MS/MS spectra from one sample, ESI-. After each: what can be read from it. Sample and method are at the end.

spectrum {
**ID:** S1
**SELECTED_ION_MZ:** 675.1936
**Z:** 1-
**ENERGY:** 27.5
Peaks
93.034,10 = C6H5O-
119.050,4 = C8H7O-
163.040,11 = C9H7O3-
173.046,32 = C7H9O5-
191.056,100 = C7H11O6-
265.087,9 = C17H13O3-
327.088,32 = C18H15O6-
501.142,13 = C25H25O11- (C7H10O5 lost)
675.194,47 = C32H35O16- precursor
}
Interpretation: Ion C32H35O16-, likely [M-H]- of C32H36O16; structure open. Estimated probability 0.98.
Ranked candidates for C32H36O16 [M-H]-: O=C(OC1CC(O)(C(=O)O)CC(O)C1O)C1C(c2ccc(O)cc2)C(C(=O)OC2CC(O)(C(=O)O)CC(O)C2O)C1c1ccc(O)cc1 (in silico) (0.20); other (0.80)

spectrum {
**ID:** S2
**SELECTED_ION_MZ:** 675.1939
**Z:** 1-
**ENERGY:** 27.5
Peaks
93.034,11 = C6H5O-
119.050,10 = C8H7O-
155.035,5 = C7H7O4-
163.040,13 = C9H7O3-
173.045,69 = C7H9O5-
191.056,100 = C7H11O6-
327.088,7 = C18H15O6-
337.093,31 = C16H17O8-
501.141,5 = C25H25O11- (C7H10O5 lost)
675.191,38 = C32H35O16- precursor
}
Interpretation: Ion formula C32H35O16-; adduct and structure open. Estimated probability 0.99.

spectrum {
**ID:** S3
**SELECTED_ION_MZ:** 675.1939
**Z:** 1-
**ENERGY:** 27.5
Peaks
93.034,11 = C6H5O-
119.050,10 = C8H7O-
155.035,5 = C7H7O4-
163.040,13 = C9H7O3-
173.045,69 = C7H9O5-
191.056,100 = C7H11O6-
327.088,7 = C18H15O6-
337.093,31 = C16H17O8-
501.141,5 = C25H25O11- (C7H10O5 lost)
675.191,38 = C32H35O16- precursor
}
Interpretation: Ion formula C32H35O16-; adduct and structure open. Estimated probability 0.95.

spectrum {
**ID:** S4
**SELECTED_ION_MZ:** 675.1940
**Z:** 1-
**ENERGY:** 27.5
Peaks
87.009,5 = C3H3O3-
93.034,26 = C6H5O-
111.045,6 = C6H7O2-
163.040,9 = C9H7O3-
173.045,56 = C7H9O5-
191.056,100 = C7H11O6-
193.051,7 = C10H9O4-
307.140,5 = C13H23O8-
337.093,18 = C16H17O8-
367.104,42 = C17H19O9-
675.190,6 = C32H35O16- precursor
}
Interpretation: Ion formula C32H35O16-; adduct and structure open. Estimated probability 0.95.

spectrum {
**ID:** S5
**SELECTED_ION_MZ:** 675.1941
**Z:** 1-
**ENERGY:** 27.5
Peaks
93.035,7 = C6H5O-
111.045,4 = C6H7O2-
119.050,35 = C8H7O-
155.035,5 = C7H7O4-
163.040,93 = C9H7O3-
173.045,27 = C7H9O5-
191.056,100 = C7H11O6-
283.099,7 = C17H15O4-
327.088,20 = C18H15O6-
337.093,57 = C16H17O8-
501.141,9 = C25H25O11- (C7H10O5 lost)
675.194,36 = C32H35O16- precursor
}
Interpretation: Ion formula C32H35O16-; adduct and structure open. Estimated probability 1.00.

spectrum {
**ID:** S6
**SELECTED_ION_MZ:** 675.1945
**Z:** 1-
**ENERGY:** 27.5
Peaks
119.050,33 = C8H7O-
163.040,100 = C9H7O3-
173.046,7 = C7H9O5-
191.056,29 = C7H11O6-
337.093,46 = C16H17O8-
675.194,5 = C32H35O16- precursor
}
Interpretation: Ion formula C32H35O16-; adduct and structure open. Estimated probability 1.00.

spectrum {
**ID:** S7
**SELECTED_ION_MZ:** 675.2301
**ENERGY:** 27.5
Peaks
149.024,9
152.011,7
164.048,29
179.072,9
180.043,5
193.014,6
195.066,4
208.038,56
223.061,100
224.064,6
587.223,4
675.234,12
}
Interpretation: No confident match or formula.

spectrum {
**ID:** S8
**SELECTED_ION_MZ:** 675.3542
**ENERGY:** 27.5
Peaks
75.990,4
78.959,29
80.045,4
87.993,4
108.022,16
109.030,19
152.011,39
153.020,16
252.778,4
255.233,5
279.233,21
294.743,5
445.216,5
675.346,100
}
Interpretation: Not annotated.

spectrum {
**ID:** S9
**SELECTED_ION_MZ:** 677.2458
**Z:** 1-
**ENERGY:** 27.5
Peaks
59.014,14 = C2H3O2-
71.014,7 = C3H3O2-
89.024,4 = C3H5O3-
101.025,6 = C4H5O3-
113.024,4 = C5H5O3-
125.097,5 = C8H13O-
187.097,14 = C9H15O4-
208.038,4
223.061,7 = C11H11O5-
294.090,5
297.077,9 = C17H13O5-
308.106,4
309.077,28 = C18H13O5-
309.114,17 = C19H17O4-
312.101,39 = C18H16O5-•
323.091,4
324.100,48 = C19H16O5-•
327.124,100 = C19H19O5-
339.124,71 = C20H19O5-
357.135,12 = C20H21O6-
399.204,7 = C20H31O8-
417.119,9 = C21H21O9-
579.269,10
}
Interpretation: Ion formula C33H41O15-; adduct and structure open. Estimated probability 0.95.

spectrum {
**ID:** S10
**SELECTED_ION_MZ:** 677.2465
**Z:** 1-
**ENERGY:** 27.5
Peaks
59.014,20 = C2H3O2-
136.017,19 = C7H4O3-•
151.040,85 = C8H7O3-
161.046,6 = C6H9O5-
205.051,5 = C11H9O4-
342.111,26 = C19H18O6-•
357.135,100 = C20H21O6-
519.186,5 = C26H31O11- (C7H10O4 lost)
677.239,5 = C33H41O15- precursor
}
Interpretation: Ion formula C33H41O15-; adduct and structure open. Class: Lignan glycosides. Estimated probability 0.93.

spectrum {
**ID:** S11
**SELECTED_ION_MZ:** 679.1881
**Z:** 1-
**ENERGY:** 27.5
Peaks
85.030,4 = C4H5O2-
93.034,13 = C6H5O-
111.045,5 = C6H7O2-
113.025,4 = C5H5O3-
115.004,5 = C4H3O4-
119.050,10 = C8H7O-
135.045,12 = C8H7O2-
157.014,9 = C6H5O5-
161.024,5 = C9H5O3-
163.040,48 = C9H7O3-
173.045,39 = C7H9O5-
179.035,16 = C9H7O4-
191.056,93 = C7H11O6-
227.071,91 = C14H11O3-
253.087,5 = C16H13O3-
255.103,66 = C16H15O3-
281.082,23 = C17H13O4-
337.092,20 = C16H17O8-
337.152,4
343.082,9 = C18H15O7-
517.140,5
619.166,13 = C29H31O15- (C2H4O2 lost)
679.189,100 = C31H35O17- precursor
}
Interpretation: Ion formula C31H35O17-; adduct and structure open. Estimated probability 0.99.

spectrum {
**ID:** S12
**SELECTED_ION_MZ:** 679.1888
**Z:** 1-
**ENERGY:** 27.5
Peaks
93.035,15 = C6H5O-
111.045,7 = C6H7O2-
119.050,23 = C8H7O-
135.045,21 = C8H7O2-
155.035,9 = C7H7O4-
161.025,8 = C9H5O3-
163.040,38 = C9H7O3-
173.046,71 = C7H9O5-
179.035,48 = C9H7O4-
191.056,100 = C7H11O6-
227.072,85 = C14H11O3-
255.103,55 = C16H15O3-
281.084,15
325.093,7 = C15H17O8-
343.085,12
353.088,28 = C16H17O9-
505.136,8 = C24H25O12- (C7H10O5 lost)
517.136,17 = C25H25O12- (C6H10O5 lost)
619.168,16 = C29H31O15- (C2H4O2 lost)
679.188,74 = C31H35O17- precursor
}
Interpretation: Ion formula C31H35O17-; adduct and structure open. Estimated probability 0.99.

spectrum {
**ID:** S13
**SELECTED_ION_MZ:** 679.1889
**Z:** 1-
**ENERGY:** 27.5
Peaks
268.038,23 = C15H8O5-•
283.061,100 = C16H11O5-
633.185,6 = C30H33O15- (CH2O2 lost)
}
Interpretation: Tentative composition C31H35O17-. Estimated probability 0.84.

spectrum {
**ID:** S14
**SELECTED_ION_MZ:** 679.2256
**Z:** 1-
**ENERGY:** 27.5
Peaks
59.014,16 = C2H3O2-
71.014,12 = C3H3O2-
89.024,15 = C3H5O3-
101.025,10 = C4H5O3-
113.024,6 = C5H5O3-
119.035,6 = C4H7O4-
149.024,5 = C8H5O3-
150.032,26 = C8H6O3-•
151.040,4 = C8H7O3-
164.048,15 = C9H8O3-•
165.056,14 = C9H9O3-
190.028,28 = C10H6O4-•
205.051,100 = C11H9O4-
223.061,15 = C11H11O5-
371.115,11 = C20H19O7-
469.173,46 = C22H29O11-
617.226,8 = C31H37O13- (CH2O3 lost)
679.224,64 = C32H39O16- precursor
}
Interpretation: Ion C32H39O16-, likely [M-H]- of C32H40O16; structure open. Estimated probability 0.96.

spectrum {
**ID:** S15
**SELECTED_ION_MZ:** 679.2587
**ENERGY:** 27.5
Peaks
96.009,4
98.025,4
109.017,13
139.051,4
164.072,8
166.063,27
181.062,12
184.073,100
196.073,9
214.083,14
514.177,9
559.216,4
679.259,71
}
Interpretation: Unassigned.

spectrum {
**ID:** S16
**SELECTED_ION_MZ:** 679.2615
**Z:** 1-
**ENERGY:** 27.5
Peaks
113.024,16 = C5H5O3-
160.053,8
164.048,4
175.076,25 = C11H11O2-
178.063,15 = C10H10O3-•
192.079,12 = C11H12O3-•
193.087,6 = C11H13O3-
329.140,100 = C19H21O5-
359.150,33 = C20H23O6-
521.203,17 = C26H33O11- (C7H10O4 lost)
}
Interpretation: Ion C33H43O15-, likely [M-H-H2O]- of C33H46O16; structure open. Estimated probability 0.79.

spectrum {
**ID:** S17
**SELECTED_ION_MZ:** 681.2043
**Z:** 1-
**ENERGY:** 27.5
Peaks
119.050,14 = C8H7O-
134.037,19 = C8H6O2-•
149.061,18 = C9H9O2-
163.040,30 = C9H7O3-
178.027,29 = C9H6O4-•
193.051,100 = C10H9O4-
325.094,6 = C15H17O8-
355.104,28 = C16H19O9-
}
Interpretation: Ion C31H37O17-, likely [M-H]- of C31H38O17; structure open. Estimated probability 0.75.

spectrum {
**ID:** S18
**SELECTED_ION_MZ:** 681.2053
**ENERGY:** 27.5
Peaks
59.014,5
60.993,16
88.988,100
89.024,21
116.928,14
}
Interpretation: Not annotated.

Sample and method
Organism listed for the study: Coptis chinensis
Acquired on: Q Exactive
Data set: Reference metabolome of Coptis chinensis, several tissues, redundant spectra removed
